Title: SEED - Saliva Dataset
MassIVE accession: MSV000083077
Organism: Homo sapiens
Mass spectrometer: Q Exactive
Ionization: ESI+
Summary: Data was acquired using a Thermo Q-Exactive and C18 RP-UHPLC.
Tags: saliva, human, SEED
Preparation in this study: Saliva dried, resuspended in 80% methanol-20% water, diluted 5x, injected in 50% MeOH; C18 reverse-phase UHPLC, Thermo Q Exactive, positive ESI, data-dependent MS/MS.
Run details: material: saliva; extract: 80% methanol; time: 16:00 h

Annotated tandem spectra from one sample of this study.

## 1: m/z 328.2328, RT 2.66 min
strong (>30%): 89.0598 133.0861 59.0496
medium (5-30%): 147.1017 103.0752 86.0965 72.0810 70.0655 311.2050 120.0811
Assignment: The ion is C14H34NO7+. Likely class: Organooxygen compounds. (p = 1.00).
Assigned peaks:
59.0496 C3H7O+
89.0598 C4H9O2+
103.0752 C5H11O2+
133.0861 C6H13O3+
147.1017 C7H15O3+

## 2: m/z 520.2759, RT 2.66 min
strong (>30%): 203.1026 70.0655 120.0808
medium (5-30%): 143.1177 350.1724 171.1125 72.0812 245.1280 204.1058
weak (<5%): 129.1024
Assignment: C25H38N5O7+; most likely C25H37N5O7 as [M+H]+. No structure assigned. Likely class: Polypeptides. (p = 1.00).
Structure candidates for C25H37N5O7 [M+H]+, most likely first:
0.14 CC(N)C(=O)NC(C(=O)NC(Cc1ccccc1)C(=O)N1CCCC1C(=O)NC(CO)C(=O)O)C(C)C (in silico)
0.86 other
Assigned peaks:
70.0655 C4H8N+
72.0812 C4H10N+
120.0808 C8H10N+
143.1177 C7H15N2O+
171.1125 C8H15N2O2+
203.1026 C8H15N2O4+
245.1280 C14H17N2O2+

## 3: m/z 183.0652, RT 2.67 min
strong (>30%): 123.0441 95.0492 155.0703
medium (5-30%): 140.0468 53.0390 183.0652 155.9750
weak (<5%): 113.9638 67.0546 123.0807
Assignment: Neutral formula C9H10O4 ([M+H]+); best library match Syringaldehyde, SMILES COc1cc(C=O)cc(OC)c1O. Regioisomers cannot be ruled out by MS2. (Benzenoids / Phenols).
Assigned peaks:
53.0390 C4H5+
67.0546 C5H7+
95.0492 C6H7O+ (C3H4O3 lost)
123.0441 C7H7O2+ (C2H4O2 lost)
140.0468 C7H8O3+•
155.0703 C8H11O3+ (CO lost)
183.0652 C9H11O4+ (precursor)

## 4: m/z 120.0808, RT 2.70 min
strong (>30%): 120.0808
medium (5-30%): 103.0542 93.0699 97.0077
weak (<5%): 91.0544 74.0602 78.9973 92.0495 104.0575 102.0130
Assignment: The ion is C8H10N+. Possibly formed in the source. (p = 1.00).
Assigned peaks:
91.0544 C7H7+ (CH3N lost)
92.0495 C6H6N+ (C2H4 lost)
93.0699 C7H9+ (HCN lost)
103.0542 C8H7+ (NH3 lost)
120.0808 C8H10N+ (precursor)

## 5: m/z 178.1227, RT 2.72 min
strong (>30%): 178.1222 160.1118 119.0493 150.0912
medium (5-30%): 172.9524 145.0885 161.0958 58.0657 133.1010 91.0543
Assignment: C11H16NO+; most likely C11H15NO as [M+H]+. No structure assigned. (p = 0.93).
Assigned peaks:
58.0657 C3H8N+
91.0543 C7H7+ (C4H9NO lost)
119.0493 C8H7O+ (C3H9N lost)
133.1010 C10H13+ (CH3NO lost)
145.0885 C10H11N+•
150.0912 C9H12NO+ (C2H4 lost)
160.1118 C11H14N+ (H2O lost)
161.0958 C11H13O+ (NH3 lost)
178.1222 C11H16NO+ (precursor)

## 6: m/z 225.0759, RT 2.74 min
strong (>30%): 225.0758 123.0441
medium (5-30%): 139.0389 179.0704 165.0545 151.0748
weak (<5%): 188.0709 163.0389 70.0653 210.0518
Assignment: The ion is C11H13O5+. (p = 1.00).
Assigned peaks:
123.0441 C7H7O2+
139.0389 C7H7O3+ (C4H6O2 lost)
151.0748 C9H11O2+ (C2H2O3 lost)
163.0389 C9H7O3+ (C2H6O2 lost)
165.0545 C9H9O3+ (C2H4O2 lost)
179.0704 C10H11O3+ (CH2O2 lost)
225.0758 C11H13O5+ (precursor)

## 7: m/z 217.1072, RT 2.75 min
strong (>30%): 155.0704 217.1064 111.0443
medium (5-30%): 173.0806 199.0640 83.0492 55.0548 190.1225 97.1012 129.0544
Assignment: C10H17O5+; most likely C10H16O5 as [M+H]+. No structure assigned. (p = 0.78).
Structure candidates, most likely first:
0.30 Lactone G (AA-DEG), O=C1CCCCC(=O)OCCOCCO1 as [M+H]+
0.17 bis(2-hydroxyethyl) hexanedioate, O=C(CCCCC(=O)OCCO)OCCO as [M+H-H2O]+
0.53 other
Assigned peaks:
55.0548 C4H7+
83.0492 C5H7O+
97.1012 C7H13+
111.0443 C6H7O2+
129.0544 C6H9O3+ (C4H8O2 lost)
155.0704 C8H11O3+ (C2H6O2 lost)
173.0806 C8H13O4+ (C2H4O lost)
217.1064 C10H17O5+ (precursor)

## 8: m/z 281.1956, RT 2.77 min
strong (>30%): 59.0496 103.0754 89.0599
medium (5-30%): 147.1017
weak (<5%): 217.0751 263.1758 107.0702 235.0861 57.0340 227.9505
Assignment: C13H29O6+; most likely C13H28O6 as [M+H]+. No structure assigned. Likely class: Organooxygen compounds. (p = 0.99).
Assigned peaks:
59.0496 C3H7O+
89.0599 C4H9O2+
103.0754 C5H11O2+
147.1017 C7H15O3+

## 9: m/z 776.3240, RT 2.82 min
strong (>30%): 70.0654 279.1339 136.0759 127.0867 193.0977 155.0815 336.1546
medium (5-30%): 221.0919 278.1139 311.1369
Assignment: C38H46N7O11+; most likely C38H45N7O11 as [M+H]+. No structure assigned. Likely class: Polypeptides. (p = 0.96).
Structure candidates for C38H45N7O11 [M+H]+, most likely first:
0.18 NCC(=O)NC(Cc1ccc(O)cc1)C(=O)NCC(=O)NC(Cc1ccc(O)cc1)C(=O)NCC(=O)N1CCCC1C(=O)NC(Cc1ccc(O)cc1)C(=O)O (in silico)
0.82 other
Assigned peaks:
70.0654 C4H8N+
127.0867 C6H11N2O+
136.0759 C8H10NO+
155.0815 C7H11N2O2+
193.0977 C10H13N2O2+
221.0919 C11H13N2O3+
278.1139 C13H16N3O4+
279.1339 C14H19N2O4+
336.1546 C16H22N3O5+

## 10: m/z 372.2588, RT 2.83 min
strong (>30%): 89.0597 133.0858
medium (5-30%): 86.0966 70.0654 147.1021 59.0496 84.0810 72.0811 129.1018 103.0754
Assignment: The ion is C16H38NO8+. Likely class: Organooxygen compounds. (p = 1.00).
Assigned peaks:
59.0496 C3H7O+
89.0597 C4H9O2+
103.0754 C5H11O2+
133.0858 C6H13O3+
147.1021 C7H15O3+

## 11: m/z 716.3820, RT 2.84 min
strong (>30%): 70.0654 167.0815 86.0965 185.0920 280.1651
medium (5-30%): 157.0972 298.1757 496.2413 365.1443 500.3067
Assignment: C31H54N7O12+; most likely C31H53N7O12 as [M+H]+. No structure assigned. Likely class: Polypeptides. (p = 0.98).
Assigned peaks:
70.0654 C4H8N+
86.0965 C5H12N+
157.0972 C7H13N2O2+
167.0815 C8H11N2O2+
185.0920 C8H13N2O3+
280.1651 C14H22N3O3+
298.1757 C14H24N3O4+
496.2413 C22H34N5O8+

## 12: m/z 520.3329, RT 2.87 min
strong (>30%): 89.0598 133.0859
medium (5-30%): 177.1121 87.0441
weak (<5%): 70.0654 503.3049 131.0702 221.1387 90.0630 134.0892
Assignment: [M+NH4]+ of undecaethylene glycol (C22H46O12); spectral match. OCCOCCOCCOCCOCCOCCOCCOCCOCCOCCOCCO Isomers are not excluded. Belongs to Organic oxygen compounds / Organooxygen compounds.
Assigned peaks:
87.0441 C4H7O2+
89.0598 C4H9O2+ (piece *CCOCCO)
131.0702 C6H11O3+
133.0859 C6H13O3+ (piece *CCOCCOCCO)
177.1121 C8H17O4+ (piece *CCOCCOCCOCCO)
221.1387 C10H21O5+ (piece *CCOCCOCCOCCOCCO)
503.3049 C22H47O12+ (NH3 lost)

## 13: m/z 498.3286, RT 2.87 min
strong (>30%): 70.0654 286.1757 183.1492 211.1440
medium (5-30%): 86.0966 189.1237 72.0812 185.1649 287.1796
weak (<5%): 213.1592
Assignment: C24H44N5O6+; most likely C24H43N5O6 as [M+H]+. No structure assigned. Likely class: Polypeptides. (p = 0.99).
Structure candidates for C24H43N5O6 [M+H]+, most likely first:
0.07 CC(C)CC(N)C(=O)NC(C(=O)N1CCCC1C(=O)NC(CC(C)C)C(=O)NCC(=O)O)C(C)C (in silico)
0.03 CCC(C)C(N)C(=O)NC(C(=O)N1CCCC1C(=O)NC(CC(C)C)C(=O)NCC(=O)O)C(C)C (in silico)
0.90 other
Assigned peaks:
70.0654 C4H8N+
72.0812 C4H10N+
86.0966 C5H12N+
183.1492 C10H19N2O+
185.1649 C10H21N2O+
189.1237 C8H17N2O3+
211.1440 C11H19N2O2+
286.1757 C13H24N3O4+

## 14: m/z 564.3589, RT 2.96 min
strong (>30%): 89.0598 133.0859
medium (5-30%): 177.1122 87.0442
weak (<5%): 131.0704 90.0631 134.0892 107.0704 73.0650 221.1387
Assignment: dodecaethylene glycol, C24H50O13, [M+NH4]+, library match (level 2). SMILES OCCOCCOCCOCCOCCOCCOCCOCCOCCOCCOCCOCCO Regioisomers cannot be ruled out by MS2. (Organic oxygen compounds > Organooxygen compounds).
Assigned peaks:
73.0650 C4H9O+
87.0442 C4H7O2+
89.0598 C4H9O2+ (piece *CCOCCO)
131.0704 C6H11O3+
133.0859 C6H13O3+ (piece *CCOCCOCCO)
177.1122 C8H17O4+ (piece *CCOCCOCCOCCO)
221.1387 C10H21O5+ (piece *CCOCCOCCOCCOCCO)

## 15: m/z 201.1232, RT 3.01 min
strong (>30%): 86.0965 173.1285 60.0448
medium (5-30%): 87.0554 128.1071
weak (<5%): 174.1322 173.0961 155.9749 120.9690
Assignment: The ion is C9H17N2O3+. Likely class: Carboxylic acids and derivatives. (p = 1.00).
Assigned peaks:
60.0448 C2H6NO+
86.0965 C5H12N+
87.0554 C3H7N2O+
128.1071 C7H14NO+ (C2H3NO2 lost)
173.1285 C8H17N2O2+ (CO lost)

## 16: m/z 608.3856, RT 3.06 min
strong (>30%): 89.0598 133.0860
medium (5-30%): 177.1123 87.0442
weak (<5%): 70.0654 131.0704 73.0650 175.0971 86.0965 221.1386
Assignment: Tentative: HO-PEG13-OH (C26H54O14, [M+NH4]+), C(COCCOCCOCCOCCOCCOCCOCCOCCOCCOCCO)OCCOCCO, or a close isomer.
Assigned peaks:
73.0650 C4H9O+
87.0442 C4H7O2+
89.0598 C4H9O2+
133.0860 C6H13O3+
177.1123 C8H17O4+
221.1386 C10H21O5+

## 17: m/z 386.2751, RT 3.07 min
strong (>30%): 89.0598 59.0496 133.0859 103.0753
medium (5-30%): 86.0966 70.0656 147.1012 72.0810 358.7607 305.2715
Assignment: The ion is C17H40NO8+. Likely class: Organooxygen compounds. (p = 1.00).
Assigned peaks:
59.0496 C3H7O+
89.0598 C4H9O2+
103.0753 C5H11O2+
133.0859 C6H13O3+
147.1012 C7H15O3+

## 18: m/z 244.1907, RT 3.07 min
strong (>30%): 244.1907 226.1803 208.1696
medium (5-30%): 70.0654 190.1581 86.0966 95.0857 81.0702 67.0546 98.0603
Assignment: C13H26NO3+; most likely C13H25NO3 as [M+H]+. No structure assigned. (p = 0.83).
Assigned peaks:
67.0546 C5H7+
70.0654 C4H8N+
81.0702 C6H9+
86.0966 C5H12N+
95.0857 C7H11+
98.0603 C5H8NO+
208.1696 C13H22NO+ (2 H2O lost)
226.1803 C13H24NO2+ (H2O lost)
244.1907 C13H26NO3+ (precursor)

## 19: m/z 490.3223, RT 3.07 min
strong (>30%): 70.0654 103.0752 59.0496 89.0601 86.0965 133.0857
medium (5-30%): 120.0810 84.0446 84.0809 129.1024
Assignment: The ion is C21H48NO11+. Likely class: Organooxygen compounds. (p = 1.00).
Assigned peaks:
59.0496 C3H7O+
89.0601 C4H9O2+
103.0752 C5H11O2+
133.0857 C6H13O3+

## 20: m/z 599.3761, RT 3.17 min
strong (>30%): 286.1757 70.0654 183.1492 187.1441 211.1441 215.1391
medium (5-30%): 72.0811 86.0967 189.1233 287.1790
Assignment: C28H51N6O8+; most likely C28H50N6O8 as [M+H]+. No structure assigned. Likely class: Polypeptides. (p = 0.99).
Assigned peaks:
70.0654 C4H8N+
72.0811 C4H10N+
86.0967 C5H12N+
183.1492 C10H19N2O+
187.1441 C9H19N2O2+
189.1233 C8H17N2O3+
211.1441 C11H19N2O2+
215.1391 C10H19N2O3+
286.1757 C13H24N3O4+
